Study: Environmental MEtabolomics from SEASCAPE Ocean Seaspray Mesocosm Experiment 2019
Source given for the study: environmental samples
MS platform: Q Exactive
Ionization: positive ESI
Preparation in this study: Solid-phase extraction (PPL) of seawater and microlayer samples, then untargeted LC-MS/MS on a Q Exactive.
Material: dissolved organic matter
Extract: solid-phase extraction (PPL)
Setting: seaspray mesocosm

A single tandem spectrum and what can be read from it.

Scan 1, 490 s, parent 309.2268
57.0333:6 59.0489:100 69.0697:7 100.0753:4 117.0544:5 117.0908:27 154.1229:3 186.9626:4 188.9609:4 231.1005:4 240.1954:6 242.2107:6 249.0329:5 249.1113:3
C15H33O6+; most likely C15H32O6 as [M+H]+. No structure assigned. Class: Organooxygen compounds. Confidence 0.95.
Assigned peaks: 117.0908: C6H13O2+; 117.0544: C5H9O3+; 69.0697: C5H9+; 59.0489: C3H7O+; 57.0333: C3H5O+
Chance of each structure for C15H32O6 [M+H]+: PPG (5), CC(O)COC(C)COC(C)COC(C)COC(C)CO (0.20); not listed (0.80)
